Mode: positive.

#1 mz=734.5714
- TALL, >40%: 734.564, 572.522 [C38H68O3+•]
- MEDIUM, 10-40%: 554.515 [C34H68NO4+], 184.073, 536.512
- SHORT, <10%: 282.284, 327.084, 391.284, 264.268 [C18H34N+], 300.293
Call: [M+H]+ of C40H79NO10. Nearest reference: HexCer 34:0;O4; the fit is partial. Retention 5.7 min.

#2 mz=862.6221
- TALL, >40%: 844.613 [C46H86NO12+], 520.509 [C34H66NO2+], 862.625 [C46H88NO13+ precursor]
- MEDIUM, 10-40%: 264.270 [C18H34N+], 502.499, 538.519 [C34H68NO3+]
- SHORT, <10%: 802.542, 682.559 [C40H76NO7+], 282.281 [C18H36NO+]
Call: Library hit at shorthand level: Hex2Cer 18:1;O2/16:0 | C46H87NO13 | [M+H]+. (dihexosylceramide). Retention 5.9 min.

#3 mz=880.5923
- TALL, >40%: 603.533 [C39H71O4+]
- MEDIUM, 10-40%: 863.559
Call: PI 36:2, C45H83O13P, [M+NH4]+; phosphatidylinositol by its class-specific fragments. Retention 6.0 min.

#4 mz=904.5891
- TALL, >40%: 627.532
- MEDIUM, 10-40%: 887.557, 904.583 [C47H87NO13P+ precursor]
- SHORT, <10%: 341.304 [C21H41O3+]
Call: Ion C47H87NO13P+, likely [M+NH4]+ of C47H83O13P; structure open. Class: Glycerophospholipids. Retention 6.0 min.

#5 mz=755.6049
- TALL, >40%: 755.601 [C43H84N2O6P+ precursor]
- MEDIUM, 10-40%: 184.074 [C5H15NO4P+]
- SHORT, <10%: 696.461, 572.473, 737.592, 550.487
Call: SM 38:3;O2, C43H83N2O6P, [M+H]+; sphingomyelin by its class-specific fragments. Retention 6.1 min.

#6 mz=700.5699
- TALL, >40%: 682.560 [C40H76NO7+], 264.269 [C18H34N+], 520.506
- MEDIUM, 10-40%: 700.574 [C40H78NO8+ precursor], 502.496
- SHORT, <10%: 282.278 [C18H36NO+], 683.477, 252.269 [C17H34N+], 504.508
Call: hexosylceramide; HexCer 18:1;O2/16:0; C40H77NO8; [M+H]+. Retention 6.2 min.

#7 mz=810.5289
- TALL, >40%: 184.074 [C5H15NO4P+]
- MEDIUM, 10-40%: 185.077
- SHORT, <10%: 186.078, 807.992
Call: Composition C44H77NO10P+; not identified further. Class: Glycerophospholipids. Retention 6.4 min.
Candidates, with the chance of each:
- CCCCCCCCCCCCCCCC(=O)OCC(COP(=O)([O-])OCC[N+](C)(C)C)OC(=O)CCCC=CCC1C=CC(=O)C1=CC1OC1CCCCC as [M+H]+ (10%)
- CCCCCC(=O)C=CC=CCCCCCCCC(=O)OCC(COP(=O)(O)OCC[N+](C)(C)C)OC(=O)CCCCCCCCc1oc(CCC)c(C)c1C as [M+H]+ (9%)
- CCC=CCC(O)C=CC=CCCCCCCCC(=O)OC(COC(=O)CCCCCCCCc1oc(CCC)c(C)c1C)COP(=O)(O)OCC[N+](C)(C)C as [M+H]+ (7%)
- CCC=CCC=CC=CC(O)CCCCCCCC(=O)OC(COC(=O)CCCCCCCCc1oc(CCC)c(C)c1C)COP(=O)(O)OCC[N+](C)(C)C as [M+H]+ (7%)
- CCCCCC=CC=CC(=O)CCCCCCCC(=O)OCC(COP(=O)(O)OCC[N+](C)(C)C)OC(=O)CCCCCCCCc1oc(CCC)c(C)c1C as [M+H]+ (7%)
- none of these (60%)

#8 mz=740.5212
- TALL, >40%: 599.502 [C39H67O4+], 740.522 [C41H75NO8P+ precursor]
- MEDIUM, 10-40%: 313.274 [C19H37O3+]
Call: Composition C41H75NO8P+; not identified further. Retention 6.4 min.

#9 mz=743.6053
- TALL, >40%: 743.603 [C42H84N2O6P+ precursor], 184.073 [C5H15NO4P+]
- MEDIUM, 10-40%: 602.513
- SHORT, <10%: 601.508, 600.503
Call: [M+H]+ of SM 37:2;O2, C42H83N2O6P (rule-based lipid annotation). Retention 6.4 min.

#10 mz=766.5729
- TALL, >40%: 766.570 [C44H81NO7P+ precursor]
- MEDIUM, 10-40%: 184.074 [C5H15NO4P+], 625.518
- SHORT, <10%: 526.328 [C28H49NO6P+], 764.109, 480.344 [C24H51NO6P+], 125.001
Call: [M+H]+ of PC O-36:5, C44H80NO7P (rule-based lipid annotation). Retention 6.5 min.

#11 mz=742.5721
- TALL, >40%: 742.570 [C42H81NO7P+ precursor]
- MEDIUM, 10-40%: 184.073 [C5H15NO4P+], 601.517 [C39H69O4+]
- SHORT, <10%: 502.325
Call: ether phosphatidylcholine; PC O-34:3; C42H80NO7P; [M+H]+. Retention 6.5 min.

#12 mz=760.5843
- TALL, >40%: 760.579 [C42H83NO8P+ precursor], 184.074 [C5H15NO4P+]
- SHORT, <10%: 758.142, 125.001 [C2H6O4P+], 496.337, 184.963, 86.098, 184.850
Call: [M+H]+ of PC 34:1, C42H82NO8P (rule-based lipid annotation). Retention 6.6 min.

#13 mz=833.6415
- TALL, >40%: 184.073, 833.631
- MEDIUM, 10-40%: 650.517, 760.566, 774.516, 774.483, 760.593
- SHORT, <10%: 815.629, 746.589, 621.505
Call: Unassigned. Retention 6.7 min.

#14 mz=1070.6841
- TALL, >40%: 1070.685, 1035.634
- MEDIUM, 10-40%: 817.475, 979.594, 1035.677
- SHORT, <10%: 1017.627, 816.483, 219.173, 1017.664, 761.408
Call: No annotation. Retention 6.7 min.

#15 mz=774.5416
- TALL, >40%: 774.540 [C45H77NO7P+ precursor]
- MEDIUM, 10-40%: 385.273, 390.278, 760.585, 770.607
- SHORT, <10%: 633.522, 184.073 [C5H15NO4P+], 761.591, 769.580, 508.283 [C27H43NO6P+]
Call: Composition C45H77NO7P+; not identified further. Retention 6.7 min.

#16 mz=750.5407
- TALL, >40%: 750.540 [C43H77NO7P+ precursor]
- MEDIUM, 10-40%: 361.273 [C23H37O3+], 390.276 [C20H41NO4P+], 609.521, 387.289 [C25H39O3+]
- SHORT, <10%: 364.259, 484.281 [C25H43NO6P+], 732.526, 292.300 [C20H38N+], 203.177
Call: Ion C43H77NO7P+, likely [M+H]+ of C43H76NO7P; structure open. Class: Glycerophospholipids. Retention 6.8 min.

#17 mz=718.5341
- TALL, >40%: 577.518 [C37H69O4+]
- MEDIUM, 10-40%: 184.073 [C5H15NO4P+]
Call: Composition C39H77NO8P+; not identified further. Class: Glycerophospholipids. Retention 6.8 min.

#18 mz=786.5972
- TALL, >40%: 786.596 [C44H85NO8P+ precursor], 184.073 [C5H15NO4P+]
- SHORT, <10%: 784.073, 125.000 [C2H6O4P+], 524.367, 86.098, 184.962
Call: PC 36:2, C44H84NO8P, [M+H]+; phosphatidylcholine by its class-specific fragments. Retention 6.8 min.

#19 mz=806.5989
- TALL, >40%: 786.597, 184.073 [C5H15NO4P+]
- SHORT, <10%: 502.329 [C26H49NO6P+], 603.532 [C39H71O4+], 507.360, 503.333
Call: Precursor ion composition C47H85NO7P+; no structure assigned. Retention 6.9 min.

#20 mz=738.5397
- TALL, >40%: 738.541 [C42H77NO7P+ precursor]
- MEDIUM, 10-40%: 361.274 [C23H37O3+], 378.277 [C19H41NO4P+], 597.525 [C40H69O3+]
- SHORT, <10%: 484.282 [C25H43NO6P+], 293.283 [C20H37O+], 280.299 [C19H38N+], 203.178, 720.539 [C42H75NO6P+], 452.313
Call: Ion C42H77NO7P+, likely [M+H]+ of C42H76NO7P; structure open. Class: Glycerophospholipids. Retention 7.0 min.

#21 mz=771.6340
- TALL, >40%: 771.630 [C44H88N2O6P+ precursor]
- MEDIUM, 10-40%: 184.073 [C5H15NO4P+], 630.544
- SHORT, <10%: 629.542, 628.537, 753.622, 341.305
Call: sphingomyelin; SM 39:2;O2; C44H87N2O6P; [M+H]+. Retention 7.0 min.

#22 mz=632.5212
- TALL, >40%: 597.486 [C39H65O4+], 632.526 [C39H70NO5+ precursor], 337.274 [C21H37O3+], 615.498 [C39H67O5+]
- MEDIUM, 10-40%: 335.258 [C21H35O3+], 261.220 [C18H29O+]
- SHORT, <10%: 311.256, 339.290 [C21H39O3+], 333.246, 263.237 [C18H31O+]
Call: Ion C39H70NO5+, likely [M+NH4]+ of C39H66O5; structure open. Class: Glycerolipids. Retention 7.1 min.

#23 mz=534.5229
- TALL, >40%: 264.270 [C18H34N+], 534.526 [C35H68NO2+ precursor]
- MEDIUM, 10-40%: 282.278, 252.269 [C17H34N+]
- SHORT, <10%: 516.513 [C35H66NO+]
Call: Composition C35H68NO2+; not identified further. Class: Sphingolipids. Retention 7.1 min.

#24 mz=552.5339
- TALL, >40%: 534.523 [C35H68NO2+], 264.269 [C18H34N+]
- MEDIUM, 10-40%: 552.534 [C35H70NO3+ precursor], 282.278 [C18H36NO+], 516.510
- SHORT, <10%: 252.269 [C17H34N+], 504.511
Call: Head-group and chain ions give ceramide: Cer 18:1;O2/17:0, C35H69NO3, [M+H]+. Double-bond positions are not determined. Retention 7.1 min.

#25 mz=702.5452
- TALL, >40%: 702.540 [C39H77NO7P+ precursor], 339.289 [C21H39O3+]
- MEDIUM, 10-40%: 364.260 [C22H36O4+•], 561.524 [C37H69O3+], 313.274 [C19H37O3+]
- SHORT, <10%: 390.275 [C20H41NO4P+], 279.268 [C19H35O+], 311.259 [C19H35O3+], 266.286 [C18H36N+], 462.296
Call: Ion C39H77NO7P+, likely [M+H]+ of C39H76NO7P; structure open. Class: Glycerophospholipids. Retention 7.2 min.

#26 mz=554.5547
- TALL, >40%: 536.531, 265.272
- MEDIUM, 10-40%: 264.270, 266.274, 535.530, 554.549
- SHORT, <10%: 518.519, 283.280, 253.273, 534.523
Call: Not annotated. Retention 7.2 min.

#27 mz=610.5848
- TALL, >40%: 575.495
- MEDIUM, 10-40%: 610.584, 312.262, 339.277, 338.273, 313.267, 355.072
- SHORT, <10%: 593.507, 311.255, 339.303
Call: No confident match or formula. Retention 7.2 min.

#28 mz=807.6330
- TALL, >40%: 807.635 [C45H89N2NaO6P+ precursor]
- MEDIUM, 10-40%: 748.561 [C42H80NNaO6P+], 624.569
- SHORT, <10%: 184.074, 785.665, 759.640, 579.548, 602.583, 720.566, 666.298
Call: [M+Na]+ of SM 40:2;O2, C45H89N2O6P. Retention 7.2 min.

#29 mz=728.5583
- TALL, >40%: 728.555 [C41H79NO7P+ precursor]
- MEDIUM, 10-40%: 337.274 [C21H37O3+], 339.291, 587.539 [C39H71O3+], 392.294
- SHORT, <10%: 390.276, 579.534, 460.286, 307.300, 710.542
Call: Level 3: C41H78NO7P | [M+H]+ | PE O-36:3 or isomer. Retention 7.3 min.

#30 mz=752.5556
- TALL, >40%: 752.557 [C43H79NO7P+ precursor], 361.274 [C23H37O3+]
- MEDIUM, 10-40%: 392.293 [C20H43NO4P+], 611.537 [C41H71O3+]
- SHORT, <10%: 484.281 [C25H43NO6P+], 307.301 [C21H39O+], 294.315 [C20H40N+], 734.541, 203.181 [C15H23+], 269.227
Call: [M+H]+ of PE O-38:5, C43H78NO7P. Retention 7.3 min.

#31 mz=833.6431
- TALL, >40%: 833.648 [C47H91N2NaO6P+ precursor]
- MEDIUM, 10-40%: 774.577 [C44H82NNaO6P+], 650.586
- SHORT, <10%: 811.656, 788.608, 184.075, 830.990
Call: [M+Na]+ of SM 42:3;O2, C47H91N2O6P. Retention 7.3 min.

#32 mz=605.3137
- TALL, >40%: 605.314 [C33H51O6P2+ precursor]
- MEDIUM, 10-40%: 279.114, 335.177
- SHORT, <10%: 271.205 [C19H27O+], 223.051, 549.250, 297.124, 215.143 [C15H19O+], 493.190, 343.085
Call: C33H50O6P2, [M+H]+: Bis (2,4-di-tert-butylphenyl) pentaerythritol diphosphite or an isomer (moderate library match). CC(C)(C)c1ccc(OP2OCC3(CO2)COP(Oc2ccc(C(C)(C)C)cc2C(C)(C)C)OC3)c(C(C)(C)C)c1. Retention 7.4 min.

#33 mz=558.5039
- TALL, >40%: 523.472 [C33H63O4+]
- MEDIUM, 10-40%: 313.275 [C19H37O3+], 285.242 [C17H33O3+]
- SHORT, <10%: 521.783, 257.214, 541.394
Call: Tentative composition C33H68NO5+. Retention 7.4 min.

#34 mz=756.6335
- TALL, >40%: 738.622 [C44H84NO7+], 576.572 [C38H74NO2+], 756.624
- MEDIUM, 10-40%: 615.562, 236.237 [C16H30N+], 558.559 [C38H72NO+]
- SHORT, <10%: 264.267, 594.575, 560.574, 614.562
Call: Ion C44H86NO8+, likely [M+H]+ of C44H85NO8; structure open. Class: Sphingolipids. Retention 7.4 min.

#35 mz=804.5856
- TALL, >40%: 184.074 [C5H15NO4P+], 361.275 [C23H37O3+], 444.325 [C24H47NO4P+], 663.572 [C45H75O3+]
- MEDIUM, 10-40%: 418.304, 746.599, 774.634, 745.474, 621.469 [C37H66O5P+], 185.079
Call: Precursor ion composition C47H83NO7P+; no structure assigned. Retention 7.5 min.

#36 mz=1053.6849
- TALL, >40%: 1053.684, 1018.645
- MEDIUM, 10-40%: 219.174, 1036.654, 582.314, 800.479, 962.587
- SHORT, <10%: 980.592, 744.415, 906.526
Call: Unknown. Retention 7.5 min.

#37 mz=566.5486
- TALL, >40%: 548.544 [C36H70NO2+], 264.270 [C18H34N+]
- MEDIUM, 10-40%: 236.238 [C16H30N+], 252.267
- SHORT, <10%: 282.280 [C18H36NO+], 530.531 [C36H68NO+], 530.519, 518.528
Call: Lipid: Cer 18:1;O2/18:0 (C36H71NO3, [M+H]+). Retention 7.5 min.

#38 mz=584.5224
- TALL, >40%: 549.487 [C35H65O4+]
- MEDIUM, 10-40%: 584.524 [C35H70NO5+ precursor], 313.275 [C19H37O3+], 311.258 [C19H35O3+], 339.289 [C21H39O3+], 285.242 [C17H33O3+]
- SHORT, <10%: 567.498 [C35H67O5+]
Call: Ion C35H70NO5+, likely [M+NH4]+ of C35H66O5; structure open. Class: Glycerolipids. Retention 7.5 min.

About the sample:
Source: Homo sapiens
Study design: Plasma lipidomics of patients with metabolic syndrome across several clinic visits, compared with control subjects. Pooled plasma, experiment pools and lipid standards serve as quality controls.
Material: plasma
Time: visit 1
Clinical group: metabolic syndrome
Dataset: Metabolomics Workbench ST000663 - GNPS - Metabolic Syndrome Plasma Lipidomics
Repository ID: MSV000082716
